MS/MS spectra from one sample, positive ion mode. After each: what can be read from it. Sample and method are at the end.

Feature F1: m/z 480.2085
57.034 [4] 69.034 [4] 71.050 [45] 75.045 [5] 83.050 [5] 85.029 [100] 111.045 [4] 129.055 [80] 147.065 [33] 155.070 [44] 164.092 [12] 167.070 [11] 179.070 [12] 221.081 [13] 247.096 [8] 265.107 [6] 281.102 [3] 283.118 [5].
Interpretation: Ion C20H34NO12+, likely [M+NH4]+ of C20H30O12; structure open. Class: Organooxygen compounds. Retention 3.4 min.
Structure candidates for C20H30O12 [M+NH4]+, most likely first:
  COc1ccc(OC2OC(COC3OC(C)C(O)C(O)C3O)C(O)C(O)C2O)cc1OC (11%)
  COc1ccc(OC2OC(CO)C(O)C(O)C2OC2OC(C)C(O)C(O)C2O)cc1OC (in silico) (7%)
  COc1ccc(OC2OC(COC3OC(C)C(O)C(O)C3O)C(O)C(O)C2O)c(OC)c1 (in silico) (3%)
  none of these (79%)
Peaks:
  283.118: C14H19O6+
  247.096: C14H15O4+
  221.081: C12H13O4+
  179.070: C10H11O3+
  167.070: C9H11O3+
  164.092: C6H14NO4+
  155.070: C8H11O3+
  147.065: C6H11O4+
  129.055: C6H9O3+
  111.045: C6H7O2+
  85.029: C4H5O2+
  83.050: C5H7O+
  75.045: C3H7O2+
  71.050: C4H7O+
  57.034: C3H5O+

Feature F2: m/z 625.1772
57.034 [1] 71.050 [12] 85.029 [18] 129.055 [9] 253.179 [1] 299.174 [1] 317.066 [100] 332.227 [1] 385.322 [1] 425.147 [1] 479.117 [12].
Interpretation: The ion is C28H33O16+. Class: Flavonoids. Retention 3.9 min.
Peaks:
  479.117: C22H23O12+
  317.066: C16H13O7+
  129.055: C6H9O3+
  85.029: C4H5O2+
  71.050: C4H7O+

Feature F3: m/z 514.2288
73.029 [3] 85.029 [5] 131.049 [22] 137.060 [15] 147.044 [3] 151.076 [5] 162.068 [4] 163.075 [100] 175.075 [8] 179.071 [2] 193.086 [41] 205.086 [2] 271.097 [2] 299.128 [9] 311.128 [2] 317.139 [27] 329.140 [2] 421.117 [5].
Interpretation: Ion C24H36NO11+, likely [M+NH4]+ of C24H32O11; structure open. Class: Lignan glycosides. Retention 3.9 min.
Peaks:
  317.139: C18H21O5+
  193.086: C11H13O3+
  175.075: C11H11O2+
  163.075: C10H11O2+
  151.076: C9H11O2+
  137.060: C8H9O2+
  131.049: C9H7O+
  85.029: C4H5O2+

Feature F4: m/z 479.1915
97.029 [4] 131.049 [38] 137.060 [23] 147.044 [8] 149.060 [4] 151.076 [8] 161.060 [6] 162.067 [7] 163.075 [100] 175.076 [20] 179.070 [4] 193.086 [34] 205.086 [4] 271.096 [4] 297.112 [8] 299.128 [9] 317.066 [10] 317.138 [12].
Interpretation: The ion is C24H31O10+. Retention 3.9 min.
Peaks:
  317.138: C18H21O5+
  317.066: C16H13O7+
  299.128: C18H19O4+
  297.112: C18H17O4+
  205.086: C12H13O3+
  193.086: C11H13O3+
  175.076: C11H11O2+
  163.075: C10H11O2+
  161.060: C10H9O2+
  151.076: C9H11O2+
  147.044: C9H7O2+
  137.060: C8H9O2+
  131.049: C9H7O+
  97.029: C5H5O2+

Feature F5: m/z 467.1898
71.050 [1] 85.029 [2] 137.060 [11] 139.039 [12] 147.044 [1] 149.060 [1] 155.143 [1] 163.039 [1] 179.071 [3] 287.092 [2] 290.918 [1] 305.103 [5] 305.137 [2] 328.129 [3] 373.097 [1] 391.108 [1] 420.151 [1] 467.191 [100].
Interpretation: Ion C21H32NaO10+, likely [M+Na]+ of C21H32O10; structure open. Retention 4.0 min.
Peaks:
  467.191: precursor
  305.137: C15H22NaO5+
  179.071: C10H11O3+
  163.039: C9H7O3+
  155.143: C10H19O+
  149.060: C9H9O2+
  147.044: C9H7O2+
  139.039: C7H7O3+
  137.060: C8H9O2+
  85.029: C4H5O2+
  71.050: C4H7O+

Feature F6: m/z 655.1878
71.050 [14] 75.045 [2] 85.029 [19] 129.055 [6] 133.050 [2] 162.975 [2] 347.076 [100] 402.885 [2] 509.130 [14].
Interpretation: The ion is C29H35O17+. Class: Flavonoids. Retention 4.0 min.
Peaks:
  509.130: C23H25O13+
  347.076: C17H15O8+
  129.055: C6H9O3+
  85.029: C4H5O2+
  71.050: C4H7O+

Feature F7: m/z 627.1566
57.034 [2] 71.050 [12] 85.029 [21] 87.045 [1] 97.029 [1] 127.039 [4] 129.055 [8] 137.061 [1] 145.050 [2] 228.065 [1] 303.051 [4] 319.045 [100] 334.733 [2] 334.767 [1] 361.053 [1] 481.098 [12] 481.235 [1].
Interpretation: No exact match. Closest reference: kaempferol-3-O-rutinoside, CC1OC(OCC2OC(Oc3c(-c4ccc(O)cc4)oc4cc(O)cc(O)c4c3=O)C(O)C(O)C2O)C(O)C(O)C1O ([M+H]+ 595.1657), shifted by +31.9898 (+O2). 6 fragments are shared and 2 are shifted. Formula C27H30O17, [M+H]+. Probably two more oxygens; the site is not known. Retention 4.1 min.
Peaks:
  481.098: C21H21O13+
  319.045: C15H11O8+
  145.050: C6H9O4+
  129.055: C6H9O3+
  97.029: C5H5O2+
  85.029: C4H5O2+
  71.050: C4H7O+
  57.034: C3H5O+

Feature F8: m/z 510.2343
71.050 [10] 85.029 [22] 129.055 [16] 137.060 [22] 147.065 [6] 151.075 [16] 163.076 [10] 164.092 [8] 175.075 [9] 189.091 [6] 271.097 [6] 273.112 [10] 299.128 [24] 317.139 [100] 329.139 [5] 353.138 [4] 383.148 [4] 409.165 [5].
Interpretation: Level 3: C25H32O10 | [M+NH4]+ | Massonianoside B or isomer | COc1cc(C2Oc3c(O)cc(CCCO)cc3C2CO)ccc1OC1OC(C)C(O)C(O)C1O. Belongs to Phenylpropanoids and polyketides > 2-arylbenzofuran flavonoids. Retention 4.2 min.
Peaks:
  317.139: C18H21O5+
  299.128: C18H19O4+
  273.112: C16H17O4+
  271.097: C16H15O4+
  189.091: C12H13O2+
  175.075: C11H11O2+
  164.092: C6H14NO4+
  163.076: C10H11O2+
  151.075: C9H11O2+
  147.065: C6H11O4+
  137.060: C8H9O2+
  129.055: C6H9O3+
  85.029: C4H5O2+
  71.050: C4H7O+

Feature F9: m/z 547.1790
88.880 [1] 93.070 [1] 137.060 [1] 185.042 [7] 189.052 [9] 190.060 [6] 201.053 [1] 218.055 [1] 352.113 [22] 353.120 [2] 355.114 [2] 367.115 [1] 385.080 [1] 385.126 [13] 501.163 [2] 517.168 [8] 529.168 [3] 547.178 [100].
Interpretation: Ion C25H32NaO12+, likely [M+Na]+ of C25H32O12; structure open. Retention 4.3 min.
Structure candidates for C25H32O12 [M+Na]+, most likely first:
  COc1cc(C(=O)C(CO)Oc2ccc(CCCO)cc2OC2OC(CO)C(O)C(O)C2O)ccc1O (in silico) (17%)
  none of these (83%)
Peaks:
  547.178: precursor
  529.168: C25H30NaO11+ (H2O lost)
  517.168: C24H30NaO11+ (CH2O lost)
  385.126: C19H22NaO7+
  367.115: C19H20NaO6+
  353.120: C15H22NaO8+
  352.113: C15H21NaO8+•
  190.060: C9H11NaO3+•
  189.052: C9H10NaO3+
  185.042: C6H10NaO5+
  137.060: C8H9O2+

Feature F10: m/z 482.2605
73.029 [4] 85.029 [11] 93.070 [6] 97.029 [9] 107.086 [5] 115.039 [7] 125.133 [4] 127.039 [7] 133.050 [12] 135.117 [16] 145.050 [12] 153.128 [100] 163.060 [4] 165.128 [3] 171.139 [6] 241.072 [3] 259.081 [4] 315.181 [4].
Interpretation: Ion C21H40NO11+, likely [M+NH4]+ of C21H36O11; structure open. Retention 4.3 min.
Structure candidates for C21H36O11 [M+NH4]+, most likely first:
  C=CC1(C)CCC(C(C)(C)OC2OC(COC3OCC(O)(CO)C3O)C(O)C(O)C2O)O1 (13%)
  CC1(C)C2CCC(O)(COC3OC(COC4OCC(O)(CO)C4O)C(O)C(O)C3O)C1C2 (4%)
  CC1(C)OC2(C)CCC1CC2OC1OC(COC2OCC(O)(CO)C2O)C(O)C(O)C1O (4%)
  Linalool oxide D 3-[apiosyl-(1->6)-glucoside], C=CC1(C)CCC(OC2OC(COC3OCC(O)(CO)C3O)C(O)C(O)C2O)C(C)(C)O1 (4%)
  none of these (75%)
Peaks:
  315.181: C16H27O6+
  259.081: C11H15O7+
  171.139: C10H19O2+
  153.128: C10H17O+
  145.050: C6H9O4+
  135.117: C10H15+
  133.050: C5H9O4+
  127.039: C6H7O3+
  125.133: C9H17+
  115.039: C5H7O3+
  107.086: C8H11+
  97.029: C5H5O2+
  93.070: C7H9+
  85.029: C4H5O2+
  73.029: C3H5O2+

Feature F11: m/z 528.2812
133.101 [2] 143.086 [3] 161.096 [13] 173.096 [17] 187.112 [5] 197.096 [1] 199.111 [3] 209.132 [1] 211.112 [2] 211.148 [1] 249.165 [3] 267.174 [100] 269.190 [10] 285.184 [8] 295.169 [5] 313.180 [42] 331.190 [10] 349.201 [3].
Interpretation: Ion C26H42NO10+, likely [M+NH4]+ of C26H38O10; structure open. Retention 4.3 min.
Peaks:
  331.190: C20H27O4+
  285.184: C19H25O2+
  269.190: C19H25O+
  267.174: C19H23O+
  187.112: C13H15O+
  173.096: C12H13O+
  161.096: C11H13O+

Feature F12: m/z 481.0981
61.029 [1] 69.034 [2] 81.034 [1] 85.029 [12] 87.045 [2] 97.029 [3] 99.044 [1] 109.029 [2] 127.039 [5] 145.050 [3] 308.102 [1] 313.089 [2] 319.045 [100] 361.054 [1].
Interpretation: [M+H]+ of Myricetin-3-O-galactoside (C21H20O13); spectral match. O=c1c(OC2OC(CO)C(O)C(O)C2O)c(-c2cc(O)c(O)c(O)c2)oc2cc(O)cc(O)c12 Isomers are not excluded. Compound class: Phenylpropanoids and polyketides / Flavonoids. Retention 4.7 min.
Peaks:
  319.045: C15H11O8+
  145.050: C6H9O4+
  127.039: C6H7O3+
  97.029: C5H5O2+
  85.029: C4H5O2+

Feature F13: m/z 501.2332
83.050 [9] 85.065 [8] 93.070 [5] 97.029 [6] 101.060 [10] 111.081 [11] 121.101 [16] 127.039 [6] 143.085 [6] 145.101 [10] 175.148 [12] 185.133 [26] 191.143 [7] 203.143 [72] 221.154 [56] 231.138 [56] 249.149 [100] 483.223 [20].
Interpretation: The ion is C24H37O11+. Retention 4.8 min.
Peaks:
  483.223: C24H35O10+ (H2O lost)
  249.149: C15H21O3+
  231.138: C15H19O2+
  221.154: C14H21O2+
  203.143: C14H19O+
  191.143: C13H19O+
  185.133: C14H17+
  175.148: C13H19+
  145.101: C11H13+
  143.085: C11H11+
  127.039: C6H7O3+
  121.101: C9H13+
  111.081: C7H11O+
  101.060: C5H9O2+
  97.029: C5H5O2+
  93.070: C7H9+
  85.065: C5H9O+
  83.050: C5H7O+

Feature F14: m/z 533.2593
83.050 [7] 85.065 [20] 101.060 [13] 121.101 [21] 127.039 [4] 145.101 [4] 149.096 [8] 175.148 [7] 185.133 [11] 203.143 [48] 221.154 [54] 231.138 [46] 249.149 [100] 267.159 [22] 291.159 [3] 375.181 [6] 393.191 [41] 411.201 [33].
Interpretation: Ion C25H41O12+, likely [M+H]+ of C25H40O12; structure open. Retention 5.0 min.
Peaks:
  411.201: C21H31O8+
  267.159: C15H23O4+
  249.149: C15H21O3+
  231.138: C15H19O2+
  221.154: C14H21O2+
  203.143: C14H19O+
  185.133: C14H17+
  175.148: C13H19+
  149.096: C10H13O+
  145.101: C11H13+
  127.039: C6H7O3+
  121.101: C9H13+
  101.060: C5H9O2+
  85.065: C5H9O+
  83.050: C5H7O+

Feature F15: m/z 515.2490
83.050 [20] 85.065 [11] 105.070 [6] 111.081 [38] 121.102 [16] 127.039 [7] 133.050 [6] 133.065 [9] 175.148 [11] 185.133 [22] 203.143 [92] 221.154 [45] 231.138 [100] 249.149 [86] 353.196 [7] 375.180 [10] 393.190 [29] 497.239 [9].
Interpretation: The ion is C25H39O11+. Retention 5.0 min.
Peaks:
  497.239: C25H37O10+ (H2O lost)
  393.190: C21H29O7+
  353.196: C19H29O6+
  249.149: C15H21O3+
  231.138: C15H19O2+
  221.154: C14H21O2+
  203.143: C14H19O+
  185.133: C14H17+
  175.148: C13H19+
  133.065: C9H9O+
  133.050: C5H9O4+
  127.039: C6H7O3+
  121.102: C9H13+
  111.081: C7H11O+
  105.070: C8H9+
  85.065: C5H9O+
  83.050: C5H7O+

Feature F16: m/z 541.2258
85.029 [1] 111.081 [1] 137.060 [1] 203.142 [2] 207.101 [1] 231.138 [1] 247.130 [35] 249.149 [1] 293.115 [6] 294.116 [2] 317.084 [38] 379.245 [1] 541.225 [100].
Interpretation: Ion C24H38NaO12+, likely [M+Na]+ of C24H38O12; structure open. Retention 5.0 min.
Structure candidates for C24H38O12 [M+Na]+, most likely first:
  CC(=O)C=CC12OC1(C)CC(OC1OC(COC3OCC(O)(CO)C3O)C(O)C(O)C1O)CC2(C)C (5%)
  CC(=O)C=CC1=C(C)C(OC2(C3OCC(O)(CO)C3O)OC(CO)C(O)C(O)C2O)C(O)CC1(C)C (5%)
  none of these (90%)
Peaks:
  541.225: precursor
  317.084: C11H18NaO9+
  247.130: C13H20NaO3+
  203.142: C12H20NaO+

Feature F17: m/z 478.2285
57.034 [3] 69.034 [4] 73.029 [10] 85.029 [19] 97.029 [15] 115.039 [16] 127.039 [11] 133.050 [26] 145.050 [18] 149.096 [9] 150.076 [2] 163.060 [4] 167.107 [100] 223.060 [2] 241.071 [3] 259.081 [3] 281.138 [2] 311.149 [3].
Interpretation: Ion C21H36NO11+, likely [M+NH4]+ of C21H32O11; structure open. Retention 5.1 min.
Structure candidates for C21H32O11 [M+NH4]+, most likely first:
  C=C(C)C1CC=C(C(=O)OC2OC(COC3OCC(O)C(O)C3O)C(O)C(O)C2O)CC1 (5%)
  CC1(C)C2CC=C(C(=O)OC3OC(COC4OCC(O)C(O)C4O)C(O)C(O)C3O)C1C2 (5%)
  none of these (90%)
Peaks:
  167.107: C10H15O2+
  163.060: C6H11O5+
  149.096: C10H13O+
  145.050: C6H9O4+
  133.050: C5H9O4+
  127.039: C6H7O3+
  115.039: C5H7O3+
  97.029: C5H5O2+
  85.029: C4H5O2+
  73.029: C3H5O2+

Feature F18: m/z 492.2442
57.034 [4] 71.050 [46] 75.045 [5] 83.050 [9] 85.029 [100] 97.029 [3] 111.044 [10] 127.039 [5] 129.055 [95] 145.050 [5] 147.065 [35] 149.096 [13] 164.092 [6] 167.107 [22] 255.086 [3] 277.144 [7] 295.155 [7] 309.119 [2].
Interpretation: Ion C22H38NO11+, likely [M+NH4]+ of C22H34O11; structure open. Class: Organooxygen compounds. Retention 5.1 min.
Peaks:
  295.155: C16H23O5+
  167.107: C10H15O2+
  164.092: C6H14NO4+
  149.096: C10H13O+
  147.065: C6H11O4+
  145.050: C6H9O4+
  129.055: C6H9O3+
  127.039: C6H7O3+
  111.044: C6H7O2+
  85.029: C4H5O2+
  83.050: C5H7O+
  75.045: C3H7O2+
  71.050: C4H7O+
  57.034: C3H5O+

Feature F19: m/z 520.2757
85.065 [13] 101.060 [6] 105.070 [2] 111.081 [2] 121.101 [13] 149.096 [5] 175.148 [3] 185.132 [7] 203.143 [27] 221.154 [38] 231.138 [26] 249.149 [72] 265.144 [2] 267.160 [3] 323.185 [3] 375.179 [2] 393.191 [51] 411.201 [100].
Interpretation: Ion C24H42NO11+, likely [M+NH4]+ of C24H38O11; structure open. Retention 5.2 min.
Peaks:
  411.201: C21H31O8+
  393.191: C21H29O7+
  249.149: C15H21O3+
  231.138: C15H19O2+
  221.154: C14H21O2+
  203.143: C14H19O+
  185.132: C14H17+
  149.096: C10H13O+
  121.101: C9H13+
  101.060: C5H9O2+
  85.065: C5H9O+

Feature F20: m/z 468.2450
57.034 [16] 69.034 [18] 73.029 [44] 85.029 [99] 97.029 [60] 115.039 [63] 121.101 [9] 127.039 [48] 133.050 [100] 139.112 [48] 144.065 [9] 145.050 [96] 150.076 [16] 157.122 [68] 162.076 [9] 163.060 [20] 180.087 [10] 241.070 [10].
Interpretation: Ion C20H38NO11+, likely [M+NH4]+ of C20H34O11; structure open. Retention 5.4 min.
Peaks:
  241.070: C11H13O6+
  180.087: C6H14NO5+
  163.060: C6H11O5+
  162.076: C6H12NO4+
  157.122: C9H17O2+
  150.076: C5H12NO4+
  145.050: C6H9O4+
  139.112: C9H15O+
  133.050: C5H9O4+
  127.039: C6H7O3+
  121.101: C9H13+
  115.039: C5H7O3+
  97.029: C5H5O2+
  85.029: C4H5O2+
  73.029: C3H5O2+
  69.034: C4H5O+
  57.034: C3H5O+

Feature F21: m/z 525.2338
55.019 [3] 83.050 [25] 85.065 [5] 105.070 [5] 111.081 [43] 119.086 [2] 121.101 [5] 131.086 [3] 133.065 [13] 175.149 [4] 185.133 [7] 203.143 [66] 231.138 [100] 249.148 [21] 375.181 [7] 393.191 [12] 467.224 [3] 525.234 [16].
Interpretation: The ion is C26H37O11+. Retention 5.5 min.
Peaks:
  525.234: precursor
  393.191: C21H29O7+
  375.181: C21H27O6+
  249.148: C15H21O3+
  231.138: C15H19O2+
  203.143: C14H19O+
  185.133: C14H17+
  175.149: C13H19+
  133.065: C9H9O+
  121.101: C9H13+
  111.081: C7H11O+
  105.070: C8H9+
  85.065: C5H9O+
  83.050: C5H7O+

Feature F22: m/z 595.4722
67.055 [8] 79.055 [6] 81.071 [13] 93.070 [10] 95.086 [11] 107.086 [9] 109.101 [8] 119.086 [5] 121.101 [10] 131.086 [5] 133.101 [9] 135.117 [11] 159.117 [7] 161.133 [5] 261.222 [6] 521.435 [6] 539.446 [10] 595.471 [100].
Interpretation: The ion is C39H63O4+. Class: Glycerolipids. Retention 7.6 min.
Peaks:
  595.471: precursor
  539.446: C36H59O3+ (C3H4O lost)
  521.435: C36H57O2+ (C3H6O2 lost)
  261.222: C18H29O+
  161.133: C12H17+
  159.117: C12H15+
  135.117: C10H15+
  133.101: C10H13+
  131.086: C10H11+
  121.101: C9H13+
  119.086: C9H11+
  109.101: C8H13+
  107.086: C8H11+
  95.086: C7H11+
  93.070: C7H9+
  81.071: C6H9+
  79.055: C6H7+
  67.055: C5H7+

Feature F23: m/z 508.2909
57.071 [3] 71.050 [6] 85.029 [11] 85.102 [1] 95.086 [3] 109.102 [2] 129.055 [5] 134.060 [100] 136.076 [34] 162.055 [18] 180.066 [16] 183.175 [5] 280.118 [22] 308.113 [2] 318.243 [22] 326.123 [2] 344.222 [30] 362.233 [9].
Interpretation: Ion C27H42NO8+, likely [M+H]+ of C27H41NO8; structure open. Retention 7.7 min.
Structure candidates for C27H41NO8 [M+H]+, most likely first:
  CCCCCCCCCCCC(=O)NC(=Cc1ccc(OC2OC(C)C(O)C(O)C2O)cc1)C(=O)O (in silico) (19%)
  none of these (81%)
Peaks:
  362.233: C21H32NO4+
  344.222: C21H30NO3+
  318.243: C20H32NO2+
  280.118: C14H18NO5+
  183.175: C12H23O+
  180.066: C9H10NO3+
  162.055: C9H8NO2+
  136.076: C8H10NO+
  134.060: C8H8NO+
  129.055: C6H9O3+
  85.029: C4H5O2+
  71.050: C4H7O+

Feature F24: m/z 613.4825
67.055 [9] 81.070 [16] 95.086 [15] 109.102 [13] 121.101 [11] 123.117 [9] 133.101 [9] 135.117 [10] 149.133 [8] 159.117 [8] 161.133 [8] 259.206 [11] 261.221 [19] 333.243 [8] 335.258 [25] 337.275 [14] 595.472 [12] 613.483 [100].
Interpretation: Ion C39H65O5+, likely [M+H]+ of C39H64O5; structure open. Class: Glycerolipids. Retention 7.7 min.
Peaks:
  613.483: precursor
  595.472: C39H63O4+ (H2O lost)
  337.275: C21H37O3+
  335.258: C21H35O3+
  333.243: C21H33O3+
  261.221: C18H29O+
  259.206: C18H27O+
  161.133: C12H17+
  159.117: C12H15+
  149.133: C11H17+
  135.117: C10H15+
  133.101: C10H13+
  123.117: C9H15+
  121.101: C9H13+
  109.102: C8H13+
  95.086: C7H11+
  81.070: C6H9+
  67.055: C5H7+

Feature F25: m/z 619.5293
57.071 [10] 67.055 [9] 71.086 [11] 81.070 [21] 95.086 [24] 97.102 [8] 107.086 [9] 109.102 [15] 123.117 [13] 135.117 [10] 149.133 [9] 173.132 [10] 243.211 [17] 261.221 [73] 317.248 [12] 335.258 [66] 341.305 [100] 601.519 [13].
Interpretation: Ion C39H71O5+, likely [M+H]+ of C39H70O5; structure open. Class: Glycerolipids. Retention 7.9 min.
Peaks:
  601.519: C39H69O4+ (H2O lost)
  341.305: C21H41O3+
  335.258: C21H35O3+
  317.248: C21H33O2+
  261.221: C18H29O+
  243.211: C18H27+
  173.132: C13H17+
  149.133: C11H17+
  135.117: C10H15+
  123.117: C9H15+
  109.102: C8H13+
  107.086: C8H11+
  97.102: C7H13+
  95.086: C7H11+
  81.070: C6H9+
  71.086: C5H11+
  67.055: C5H7+
  57.071: C4H9+

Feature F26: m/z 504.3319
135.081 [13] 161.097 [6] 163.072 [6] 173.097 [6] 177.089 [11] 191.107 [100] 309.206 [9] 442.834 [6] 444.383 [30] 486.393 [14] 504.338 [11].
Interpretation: Ion C29H46NO6+, likely [M+NH4]+ of C29H42O6; structure open. Class: Benzene and substituted derivatives. Retention 8.1 min.
Peaks:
  504.338: precursor
  309.206: C18H29O4+
  191.107: C12H15O2+
  173.097: C12H13O+
  161.097: C11H13O+
  135.081: C9H11O+

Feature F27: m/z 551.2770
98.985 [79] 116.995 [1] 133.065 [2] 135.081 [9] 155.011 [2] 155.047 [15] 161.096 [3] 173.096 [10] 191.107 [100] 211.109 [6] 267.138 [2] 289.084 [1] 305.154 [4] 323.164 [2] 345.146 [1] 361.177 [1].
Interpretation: Ion C29H44O8P+, likely [M+H]+ of C29H43O8P; structure open. Retention 8.1 min.
Structure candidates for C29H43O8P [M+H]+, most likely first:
  CCCCOP(=O)(OCCCC)OCC(O)COc1ccc(C(C)(C)c2ccc(OCC3CO3)cc2)cc1 (in silico) (20%)
  none of these (80%)
Peaks:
  211.109: C8H20O4P+
  191.107: C12H15O2+
  173.096: C12H13O+
  155.047: C4H12O4P+
  135.081: C9H11O+
  98.985: H4O4P+

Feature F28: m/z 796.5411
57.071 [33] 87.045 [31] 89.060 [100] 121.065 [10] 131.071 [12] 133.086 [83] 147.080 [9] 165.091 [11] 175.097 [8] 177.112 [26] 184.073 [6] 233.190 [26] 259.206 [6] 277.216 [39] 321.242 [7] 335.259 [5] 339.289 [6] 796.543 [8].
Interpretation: Ion C40H78NO14+, likely [M+NH4]+ of C40H74O14; structure open. Class: Benzene and substituted derivatives. Retention 8.1 min.
Structure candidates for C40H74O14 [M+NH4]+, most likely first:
  Triton X-100.13, CC(C)(C)CC(C)(C)c1ccc(OCCOCCOCCOCCOCCOCCOCCOCCOCCOCCOCCOCCOCCO)cc1 (48%)
  CCCCCCCCc1ccc(OCCOCCOCCOCCOCCOCCOCCOCCOCCOCCOCCOCCOCCO)cc1 (15%)
  none of these (37%)
Peaks:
  796.543: precursor
  339.289: C21H39O3+
  335.259: C21H35O3+
  321.242: C20H33O3+
  277.216: C18H29O2+
  259.206: C18H27O+
  233.190: C16H25O+
  177.112: C8H17O4+
  175.097: C8H15O4+
  165.091: C10H13O2+
  147.080: C10H11O+
  133.086: C6H13O3+
  131.071: C6H11O3+
  121.065: C8H9O+
  89.060: C4H9O2+
  87.045: C4H7O2+
  57.071: C4H9+

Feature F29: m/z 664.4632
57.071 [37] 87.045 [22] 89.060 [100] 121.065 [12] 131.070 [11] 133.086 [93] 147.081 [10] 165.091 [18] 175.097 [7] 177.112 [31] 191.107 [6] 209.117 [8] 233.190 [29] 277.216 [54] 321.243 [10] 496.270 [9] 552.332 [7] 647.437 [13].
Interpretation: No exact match. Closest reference: Nonoxynol-9, CCCCCCCCCc1ccc(OCCOCCOCCOCCOCCOCCOCCOCCOCCO)cc1 ([M+NH4]+ 634.4525), shifted by +30.0106 (+CH2O). 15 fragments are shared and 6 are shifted. So [M+NH4]+ of C34H62O11. The formula is firmer than the structure. Retention 8.1 min.
Peaks:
  647.437: C34H63O11+ (NH3 lost)
  321.243: C20H33O3+
  277.216: C18H29O2+
  209.117: C12H17O3+
  191.107: C12H15O2+
  177.112: C8H17O4+
  175.097: C8H15O4+
  165.091: C10H13O2+
  147.081: C10H11O+
  133.086: C6H13O3+
  131.070: C6H11O3+
  121.065: C8H9O+
  89.060: C4H9O2+
  87.045: C4H7O2+
  57.071: C4H9+

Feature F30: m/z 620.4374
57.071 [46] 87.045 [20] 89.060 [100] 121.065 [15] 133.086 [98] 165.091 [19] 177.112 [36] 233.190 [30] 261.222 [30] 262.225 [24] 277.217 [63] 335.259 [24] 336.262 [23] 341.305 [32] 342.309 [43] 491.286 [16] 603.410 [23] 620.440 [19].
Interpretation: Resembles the [M+NH4]+ spectrum of Nonoxynol-9 (CCCCCCCCCc1ccc(OCCOCCOCCOCCOCCOCCOCCOCCOCCO)cc1, m/z 634.4525); the precursor differs by -CH2. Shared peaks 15, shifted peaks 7. That gives C32H58O10 ([M+NH4]+). The link is tentative. Retention 8.2 min.
Peaks:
  620.440: precursor
  603.410: C32H59O10+ (NH3 lost)
  491.286: C24H43O10+
  335.259: C21H35O3+
  277.217: C18H29O2+
  233.190: C16H25O+
  177.112: C8H17O4+
  165.091: C10H13O2+
  133.086: C6H13O3+
  121.065: C8H9O+
  89.060: C4H9O2+
  87.045: C4H7O2+
  57.071: C4H9+

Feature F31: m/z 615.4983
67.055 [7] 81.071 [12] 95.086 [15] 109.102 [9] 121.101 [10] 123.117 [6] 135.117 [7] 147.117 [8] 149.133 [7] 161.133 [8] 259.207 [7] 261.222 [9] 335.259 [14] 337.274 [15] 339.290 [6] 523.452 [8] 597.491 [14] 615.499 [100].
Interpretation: Ion C39H67O5+, likely [M+H]+ of C39H66O5; structure open. Class: Glycerolipids. Retention 8.2 min.
Peaks:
  615.499: precursor
  597.491: C39H65O4+ (H2O lost)
  523.452: C36H59O2+ (C3H8O3 lost)
  339.290: C21H39O3+
  337.274: C21H37O3+
  335.259: C21H35O3+
  261.222: C18H29O+
  259.207: C18H27O+
  161.133: C12H17+
  149.133: C11H17+
  147.117: C11H15+
  135.117: C10H15+
  123.117: C9H15+
  121.101: C9H13+
  109.102: C8H13+
  95.086: C7H11+
  81.071: C6H9+
  67.055: C5H7+

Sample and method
Organism or sample type: Pinus banksiana
Instrument: Orbitrap Fusion
Material: stem
Setting: botanical garden, adult live plants
Study: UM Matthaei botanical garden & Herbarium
